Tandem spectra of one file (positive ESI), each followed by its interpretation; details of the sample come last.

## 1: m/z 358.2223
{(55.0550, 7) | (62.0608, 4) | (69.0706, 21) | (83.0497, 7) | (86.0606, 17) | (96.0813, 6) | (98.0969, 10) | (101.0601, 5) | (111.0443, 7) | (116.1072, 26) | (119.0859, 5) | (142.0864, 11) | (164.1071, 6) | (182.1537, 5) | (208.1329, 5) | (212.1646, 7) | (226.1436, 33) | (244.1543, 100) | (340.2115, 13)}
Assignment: Ion C18H32NO6+, likely [M+H]+ of C18H31NO6; structure open. (p = 0.82). Collision energy 27.5.
Peak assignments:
  55.0550 C4H7+
  62.0608 C2H8NO+
  69.0706 C5H9+
  83.0497 C5H7O+
  86.0606 C4H8NO+
  96.0813 C6H10N+
  98.0969 C6H12N+
  101.0601 C5H9O2+
  111.0443 C6H7O2+
  116.1072 C6H14NO+
  119.0859 C9H11+
  142.0864 C7H12NO2+
  164.1071 C10H14NO+
  182.1537 C11H20NO+
  208.1329 C12H18NO2+
  212.1646 C12H22NO2+
  226.1436 C12H20NO3+
  244.1543 C12H22NO4+
  340.2115 C18H30NO5+

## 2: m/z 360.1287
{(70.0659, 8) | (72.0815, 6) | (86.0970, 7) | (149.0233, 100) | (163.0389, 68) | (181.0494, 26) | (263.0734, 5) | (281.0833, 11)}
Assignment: Ion C15H22NO9+, likely [M+NH4]+ of C15H18O9; structure open. Class: Organooxygen compounds. (p = 0.97). Collision energy 27.5.
Structure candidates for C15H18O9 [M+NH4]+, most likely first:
  0.15 COC(=O)c1ccccc1C(=O)OC1OC(CO)C(O)C(O)C1O (in silico)
  0.85 none of these
Peak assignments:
  149.0233 C8H5O3+
  163.0389 C9H7O3+
  181.0494 C9H9O4+

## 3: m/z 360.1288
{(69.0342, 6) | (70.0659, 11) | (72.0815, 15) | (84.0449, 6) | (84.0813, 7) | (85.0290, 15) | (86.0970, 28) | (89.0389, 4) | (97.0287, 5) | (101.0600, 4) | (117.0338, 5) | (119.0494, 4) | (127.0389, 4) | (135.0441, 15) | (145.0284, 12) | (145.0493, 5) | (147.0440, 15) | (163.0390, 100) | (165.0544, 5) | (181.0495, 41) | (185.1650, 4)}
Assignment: The ion is C15H22NO9+. Class: Organooxygen compounds. (p = 1.00). Collision energy 27.5.
Peak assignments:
  69.0342 C4H5O+
  85.0290 C4H5O2+
  89.0389 C7H5+
  97.0287 C5H5O2+
  101.0600 C5H9O2+
  117.0338 C8H5O+
  119.0494 C8H7O+
  127.0389 C6H7O3+
  135.0441 C8H7O2+
  145.0284 C9H5O2+
  145.0493 C6H9O4+
  147.0440 C9H7O2+
  163.0390 C9H7O3+
  165.0544 C9H9O3+
  181.0495 C9H9O4+

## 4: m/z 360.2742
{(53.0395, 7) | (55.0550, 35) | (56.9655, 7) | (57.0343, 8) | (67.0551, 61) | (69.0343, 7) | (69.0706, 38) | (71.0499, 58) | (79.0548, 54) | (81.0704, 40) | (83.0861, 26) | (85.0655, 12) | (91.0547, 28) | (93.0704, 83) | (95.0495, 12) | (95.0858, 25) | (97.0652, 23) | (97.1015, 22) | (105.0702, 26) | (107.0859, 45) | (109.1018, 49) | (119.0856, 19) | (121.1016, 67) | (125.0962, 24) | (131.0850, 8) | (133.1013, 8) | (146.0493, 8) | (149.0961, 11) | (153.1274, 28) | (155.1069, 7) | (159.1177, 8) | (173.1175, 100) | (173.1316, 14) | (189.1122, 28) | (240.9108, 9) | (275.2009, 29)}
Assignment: Ion C19H38NO5+, likely [M+NH4]+ of C19H34O5; structure open. Class: Fatty Acyls. (p = 0.94). Collision energy 27.5.
Peak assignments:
  53.0395 C4H5+
  55.0550 C4H7+
  57.0343 C3H5O+
  67.0551 C5H7+
  69.0343 C4H5O+
  69.0706 C5H9+
  71.0499 C4H7O+
  79.0548 C6H7+
  81.0704 C6H9+
  83.0861 C6H11+
  85.0655 C5H9O+
  91.0547 C7H7+
  93.0704 C7H9+
  95.0495 C6H7O+
  95.0858 C7H11+
  97.0652 C6H9O+
  97.1015 C7H13+
  105.0702 C8H9+
  107.0859 C8H11+
  109.1018 C8H13+
  119.0856 C9H11+
  121.1016 C9H13+
  125.0962 C8H13O+
  131.0850 C10H11+
  133.1013 C10H13+
  149.0961 C10H13O+
  153.1274 C10H17O+
  155.1069 C9H15O2+
  159.1177 C12H15+
  173.1175 C9H17O3+
  189.1122 C9H17O4+
  275.2009 C18H27O2+

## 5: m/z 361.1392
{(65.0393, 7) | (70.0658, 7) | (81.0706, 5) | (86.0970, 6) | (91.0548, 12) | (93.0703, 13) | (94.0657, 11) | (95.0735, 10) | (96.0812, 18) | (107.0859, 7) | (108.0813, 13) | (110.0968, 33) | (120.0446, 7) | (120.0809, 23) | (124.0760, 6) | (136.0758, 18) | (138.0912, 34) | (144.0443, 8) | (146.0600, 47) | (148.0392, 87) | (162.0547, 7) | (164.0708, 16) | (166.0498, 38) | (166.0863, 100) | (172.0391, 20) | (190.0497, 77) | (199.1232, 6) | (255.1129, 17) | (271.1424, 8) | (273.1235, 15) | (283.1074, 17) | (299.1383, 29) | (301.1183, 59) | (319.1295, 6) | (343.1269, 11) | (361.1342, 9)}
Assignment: Ion C18H21N2O6+, likely [M+H]+ of C18H20N2O6; structure open. (p = 0.95). Collision energy 27.5.
Peak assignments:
  65.0393 C5H5+
  70.0658 C4H8N+
  81.0706 C6H9+
  86.0970 C5H12N+
  91.0548 C7H7+
  93.0703 C7H9+
  94.0657 C6H8N+
  96.0812 C6H10N+
  107.0859 C8H11+
  108.0813 C7H10N+
  110.0968 C7H12N+
  120.0446 C7H6NO+
  120.0809 C8H10N+
  124.0760 C7H10NO+
  136.0758 C8H10NO+
  138.0912 C8H12NO+
  144.0443 C9H6NO+
  146.0600 C9H8NO+
  148.0392 C8H6NO2+
  162.0547 C9H8NO2+
  164.0708 C9H10NO2+
  166.0498 C8H8NO3+
  166.0863 C9H12NO2+
  172.0391 C10H6NO2+
  190.0497 C10H8NO3+
  199.1232 C13H15N2+
  255.1129 C15H15N2O2+
  273.1235 C15H17N2O3+
  283.1074 C16H15N2O3+
  299.1383 C17H19N2O3+
  301.1183 C16H17N2O4+
  319.1295 C16H19N2O5+

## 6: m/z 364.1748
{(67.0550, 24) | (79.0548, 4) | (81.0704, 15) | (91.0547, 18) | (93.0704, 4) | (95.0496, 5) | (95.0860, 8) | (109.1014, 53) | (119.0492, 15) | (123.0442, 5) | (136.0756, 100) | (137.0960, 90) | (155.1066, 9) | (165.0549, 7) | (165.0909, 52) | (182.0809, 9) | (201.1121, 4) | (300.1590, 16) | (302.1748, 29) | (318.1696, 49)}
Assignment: Ion C19H26NO6+, likely [M+H]+ of C19H25NO6; structure open. Class: Carboxylic acids and derivatives. (p = 0.85). Collision energy 27.5.
Peak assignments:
  67.0550 C5H7+
  79.0548 C6H7+
  81.0704 C6H9+
  91.0547 C7H7+
  93.0704 C7H9+
  95.0496 C6H7O+
  95.0860 C7H11+
  109.1014 C8H13+
  119.0492 C8H7O+
  123.0442 C7H7O2+
  136.0756 C8H10NO+
  137.0960 C9H13O+
  155.1066 C9H15O2+
  165.0549 C9H9O3+
  165.0909 C10H13O2+
  182.0809 C9H12NO3+
  201.1121 C10H17O4+
  300.1590 C18H22NO3+
  302.1748 C18H24NO3+
  318.1696 C18H24NO4+

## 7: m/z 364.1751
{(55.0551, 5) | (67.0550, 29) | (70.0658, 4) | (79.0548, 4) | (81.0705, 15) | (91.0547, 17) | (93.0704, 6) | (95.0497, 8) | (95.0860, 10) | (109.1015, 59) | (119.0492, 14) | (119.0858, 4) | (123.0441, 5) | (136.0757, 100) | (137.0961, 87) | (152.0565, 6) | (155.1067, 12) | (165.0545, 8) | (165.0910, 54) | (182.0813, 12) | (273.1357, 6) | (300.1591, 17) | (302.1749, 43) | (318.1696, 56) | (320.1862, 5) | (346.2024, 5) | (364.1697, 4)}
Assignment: Ion C19H26NO6+, likely [M+H]+ of C19H25NO6; structure open. Class: Carboxylic acids and derivatives. (p = 0.85). Collision energy 27.5.
Peak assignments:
  55.0551 C4H7+
  67.0550 C5H7+
  70.0658 C4H8N+
  79.0548 C6H7+
  81.0705 C6H9+
  91.0547 C7H7+
  93.0704 C7H9+
  95.0497 C6H7O+
  95.0860 C7H11+
  109.1015 C8H13+
  119.0492 C8H7O+
  119.0858 C9H11+
  123.0441 C7H7O2+
  136.0757 C8H10NO+
  137.0961 C9H13O+
  155.1067 C9H15O2+
  165.0545 C9H9O3+
  165.0910 C10H13O2+
  182.0813 C9H12NO3+
  300.1591 C18H22NO3+
  302.1749 C18H24NO3+
  318.1696 C18H24NO4+
  320.1862 C18H26NO4+

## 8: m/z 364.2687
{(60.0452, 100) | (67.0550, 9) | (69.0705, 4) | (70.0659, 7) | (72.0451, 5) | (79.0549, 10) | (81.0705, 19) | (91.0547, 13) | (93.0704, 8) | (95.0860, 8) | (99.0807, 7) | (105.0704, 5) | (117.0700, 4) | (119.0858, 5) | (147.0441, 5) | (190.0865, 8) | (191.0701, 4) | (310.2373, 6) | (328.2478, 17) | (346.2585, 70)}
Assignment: Ion C18H38NO6+, likely [M+H]+ of C18H37NO6; structure open. Class: Pyrrolidines. (p = 0.98). Collision energy 27.5.
Peak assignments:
  60.0452 C2H6NO+
  67.0550 C5H7+
  69.0705 C5H9+
  70.0659 C4H8N+
  72.0451 C3H6NO+
  79.0549 C6H7+
  81.0705 C6H9+
  91.0547 C7H7+
  93.0704 C7H9+
  95.0860 C7H11+
  99.0807 C6H11O+
  105.0704 C8H9+
  117.0700 C9H9+
  119.0858 C9H11+
  147.0441 C9H7O2+
  310.2373 C18H32NO3+
  328.2478 C18H34NO4+
  346.2585 C18H36NO5+

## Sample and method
Species named by the depositors: Vachellia farnesiana
Mass spectrometer: Q Exactive
Study: Reference metabolome of Vachellia farnesiana, several tissues, redundant spectra removed
